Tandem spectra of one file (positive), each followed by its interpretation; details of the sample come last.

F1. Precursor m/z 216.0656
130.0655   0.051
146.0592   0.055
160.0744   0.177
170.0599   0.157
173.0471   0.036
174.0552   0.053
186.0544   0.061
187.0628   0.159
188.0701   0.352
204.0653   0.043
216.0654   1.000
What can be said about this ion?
Ion C12H10NO3+, likely [M+H]+ of C12H9NO3; structure open. Observed at 128 s.
Annotated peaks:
m/z 130.0655 C9H8N+
m/z 170.0599 C11H8NO+
m/z 173.0471 C10H7NO2+•
m/z 174.0552 C10H8NO2+
m/z 186.0544 C11H8NO2+
m/z 187.0628 C11H9NO2+•
m/z 188.0701 C11H10NO2+
m/z 216.0654 precursor

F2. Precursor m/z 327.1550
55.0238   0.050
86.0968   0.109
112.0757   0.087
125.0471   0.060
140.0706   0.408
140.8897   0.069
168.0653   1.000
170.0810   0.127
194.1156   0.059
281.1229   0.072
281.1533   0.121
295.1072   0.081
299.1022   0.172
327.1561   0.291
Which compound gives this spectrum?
Ion C15H23N2O6+, likely [M+H]+ of C15H22N2O6; structure open. Class: Carboxylic acids and derivatives. Observed at 168 s.
Annotated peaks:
m/z 86.0968 C5H12N+
m/z 112.0757 C6H10NO+
m/z 140.0706 C7H10NO2+
m/z 168.0653 C8H10NO3+
m/z 170.0810 C8H12NO3+
m/z 327.1561 precursor

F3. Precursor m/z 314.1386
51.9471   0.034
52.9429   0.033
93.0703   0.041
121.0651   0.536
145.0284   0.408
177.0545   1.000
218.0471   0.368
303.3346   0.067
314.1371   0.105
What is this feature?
The ion is C18H20NO4+. Class: Phenols. Observed at 200 s.
Annotated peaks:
m/z 93.0703 C7H9+
m/z 121.0651 C8H9O+
m/z 145.0284 C9H5O2+
m/z 177.0545 C10H9O3+
m/z 314.1371 precursor

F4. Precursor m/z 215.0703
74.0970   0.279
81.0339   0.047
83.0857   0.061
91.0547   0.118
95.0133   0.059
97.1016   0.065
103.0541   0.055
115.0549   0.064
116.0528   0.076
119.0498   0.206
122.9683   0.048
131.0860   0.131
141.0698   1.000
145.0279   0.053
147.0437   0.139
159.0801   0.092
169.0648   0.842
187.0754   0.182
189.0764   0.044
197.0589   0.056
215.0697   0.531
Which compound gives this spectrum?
The ion is C13H11O3+. Observed at 171 s.
Annotated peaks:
m/z 81.0339 C5H5O+
m/z 91.0547 C7H7+
m/z 95.0133 C5H3O2+
m/z 103.0541 C8H7+
m/z 115.0549 C9H7+
m/z 119.0498 C8H7O+
m/z 131.0860 C10H11+
m/z 141.0698 C11H9+
m/z 145.0279 C9H5O2+
m/z 147.0437 C9H7O2+
m/z 159.0801 C11H11O+
m/z 169.0648 C12H9O+
m/z 187.0754 C12H11O2+
m/z 215.0697 precursor

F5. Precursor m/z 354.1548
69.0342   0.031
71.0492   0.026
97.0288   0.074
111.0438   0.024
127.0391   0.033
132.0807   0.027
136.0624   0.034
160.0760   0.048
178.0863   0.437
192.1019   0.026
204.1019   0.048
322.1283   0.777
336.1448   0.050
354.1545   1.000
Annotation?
The ion is C17H24NO7+. Observed at 18 s.
Annotated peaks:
m/z 97.0288 C5H5O2+
m/z 127.0391 C6H7O3+
m/z 160.0760 C10H10NO+
m/z 178.0863 C10H12NO2+
m/z 204.1019 C12H14NO2+
m/z 322.1283 C16H20NO6+
m/z 336.1448 C17H22NO6+
m/z 354.1545 precursor

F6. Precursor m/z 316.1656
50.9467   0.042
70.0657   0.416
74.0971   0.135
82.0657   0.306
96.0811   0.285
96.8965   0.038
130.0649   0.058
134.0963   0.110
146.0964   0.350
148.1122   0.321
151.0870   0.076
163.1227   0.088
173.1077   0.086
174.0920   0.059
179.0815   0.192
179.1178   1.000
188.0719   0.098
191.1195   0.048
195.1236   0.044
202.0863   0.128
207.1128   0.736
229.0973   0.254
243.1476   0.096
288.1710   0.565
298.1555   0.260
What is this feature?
Ion C17H22N3O3+, likely [M+H]+ of C17H21N3O3; structure open. Observed at 135 s.
Annotated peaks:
m/z 70.0657 C4H8N+
m/z 74.0971 C4H12N+
m/z 82.0657 C5H8N+
m/z 96.0811 C6H10N+
m/z 130.0649 C9H8N+
m/z 134.0963 C9H12N+
m/z 146.0964 C10H12N+
m/z 148.1122 C10H14N+
m/z 151.0870 C8H11N2O+
m/z 163.1227 C10H15N2+
m/z 173.1077 C11H13N2+
m/z 174.0920 C11H12NO+
m/z 179.0815 C9H11N2O2+
m/z 179.1178 C10H15N2O+
m/z 188.0719 C11H10NO2+
m/z 202.0863 C12H12NO2+
m/z 207.1128 C11H15N2O2+
m/z 229.0973 C13H13N2O2+
m/z 288.1710 C16H22N3O2+
m/z 298.1555 C17H20N3O2+

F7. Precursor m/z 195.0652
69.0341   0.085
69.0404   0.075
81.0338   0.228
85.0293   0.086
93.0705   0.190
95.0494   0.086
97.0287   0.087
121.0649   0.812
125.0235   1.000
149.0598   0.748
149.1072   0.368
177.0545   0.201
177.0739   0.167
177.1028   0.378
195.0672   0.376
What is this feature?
The ion is C10H11O4+. Observed at 125 s.
Annotated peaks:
m/z 69.0341 C4H5O+
m/z 81.0338 C5H5O+
m/z 85.0293 C4H5O2+
m/z 93.0705 C7H9+
m/z 95.0494 C6H7O+
m/z 97.0287 C5H5O2+
m/z 121.0649 C8H9O+
m/z 125.0235 C6H5O3+
m/z 149.0598 C9H9O2+
m/z 177.0545 C10H9O3+
m/z 195.0672 precursor

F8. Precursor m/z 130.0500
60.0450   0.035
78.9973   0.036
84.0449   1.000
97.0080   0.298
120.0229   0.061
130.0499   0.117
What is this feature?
Ion C5H8NO3+, likely [M+H]+ of C5H7NO3; structure open. Observed at 123 s.
Annotated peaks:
m/z 84.0449 C4H6NO+
m/z 130.0499 precursor
Ranked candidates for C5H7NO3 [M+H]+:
Pyroglutamic acid, O=C1CCC(C(=O)O)N1 (11%)
other (89%)

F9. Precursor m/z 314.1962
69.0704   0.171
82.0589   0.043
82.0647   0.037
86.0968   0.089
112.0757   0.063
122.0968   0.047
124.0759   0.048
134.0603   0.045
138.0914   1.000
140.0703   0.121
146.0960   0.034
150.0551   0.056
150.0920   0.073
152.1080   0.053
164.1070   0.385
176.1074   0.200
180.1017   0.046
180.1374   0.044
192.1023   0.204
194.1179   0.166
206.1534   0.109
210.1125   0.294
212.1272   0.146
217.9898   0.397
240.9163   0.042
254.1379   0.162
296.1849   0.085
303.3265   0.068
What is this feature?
Ion C16H28NO5+, likely [M+H]+ of C16H27NO5; structure open. Observed at 196 s.
Annotated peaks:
m/z 69.0704 C5H9+
m/z 86.0968 C5H12N+
m/z 112.0757 C6H10NO+
m/z 122.0968 C8H12N+
m/z 124.0759 C7H10NO+
m/z 134.0603 C8H8NO+
m/z 138.0914 C8H12NO+
m/z 140.0703 C7H10NO2+
m/z 150.0551 C8H8NO2+
m/z 150.0920 C9H12NO+
m/z 152.1080 C9H14NO+
m/z 164.1070 C10H14NO+
m/z 180.1017 C10H14NO2+
m/z 194.1179 C11H16NO2+
m/z 206.1534 C13H20NO+
m/z 210.1125 C11H16NO3+

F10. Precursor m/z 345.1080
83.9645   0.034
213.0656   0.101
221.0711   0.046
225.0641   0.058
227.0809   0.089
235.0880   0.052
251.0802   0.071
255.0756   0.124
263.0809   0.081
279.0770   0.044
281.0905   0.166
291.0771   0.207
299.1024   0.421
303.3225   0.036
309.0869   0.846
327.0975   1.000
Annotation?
Ion C17H17N2O6+, likely [M+H]+ of C17H16N2O6; structure open. Observed at 188 s.
Annotated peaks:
m/z 213.0656 C12H9N2O2+
m/z 221.0711 C14H9N2O+
m/z 235.0880 C15H11N2O+
m/z 279.0770 C16H11N2O3+
m/z 281.0905 C13H15NO6+•
m/z 291.0771 C17H11N2O3+
m/z 299.1024 C16H15N2O4+
m/z 309.0869 C17H13N2O4+
m/z 327.0975 C17H15N2O5+
Ranked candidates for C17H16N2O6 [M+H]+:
O=C(O)c1cc2c([nH]c3ccccc32)c(C(=O)CC(O)C(O)CO)n1 (in silico) (11%)
O=Cc1cc2c([nH]c3ccccc32)c(C(=O)C(O)C(O)C(O)CO)n1 (in silico) (3%)
other (86%)

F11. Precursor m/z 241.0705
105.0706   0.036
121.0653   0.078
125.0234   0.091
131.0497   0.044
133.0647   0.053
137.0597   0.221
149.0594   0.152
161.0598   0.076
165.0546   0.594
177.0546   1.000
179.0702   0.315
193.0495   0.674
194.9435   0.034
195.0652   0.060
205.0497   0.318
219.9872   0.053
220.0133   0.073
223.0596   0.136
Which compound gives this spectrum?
Level 3: related to the [M+H]+ ion of Asperochrin F, CC1OC(=O)c2c(ccc(O)c2O)C1O, with +CH2O (+30.0106 Da). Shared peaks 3, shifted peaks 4. Formula C11H12O6, [M+H]+. The link is tentative. Observed at 117 s.
Annotated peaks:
m/z 121.0653 C8H9O+
m/z 137.0597 C8H9O2+
m/z 149.0594 C9H9O2+
m/z 165.0546 C9H9O3+
m/z 177.0546 C10H9O3+
m/z 193.0495 C10H9O4+
m/z 195.0652 C10H11O4+
m/z 205.0497 C11H9O4+
m/z 223.0596 C11H11O5+

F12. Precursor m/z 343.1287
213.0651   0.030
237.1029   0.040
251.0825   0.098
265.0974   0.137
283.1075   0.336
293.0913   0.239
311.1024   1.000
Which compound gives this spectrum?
Ion C18H19N2O5+, likely [M+H]+ of C18H18N2O5; structure open. Observed at 181 s.
Annotated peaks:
m/z 251.0825 C15H11N2O2+
m/z 265.0974 C16H13N2O2+
m/z 283.1075 C16H15N2O3+
m/z 311.1024 C17H15N2O4+

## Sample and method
Listed for the study as a whole: Botrytis cinerea, Bacillus subtilis
Acquired on: Q Exactive HF
Method: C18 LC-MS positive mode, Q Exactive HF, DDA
Project: Botrytis-Bacillus - Interaction
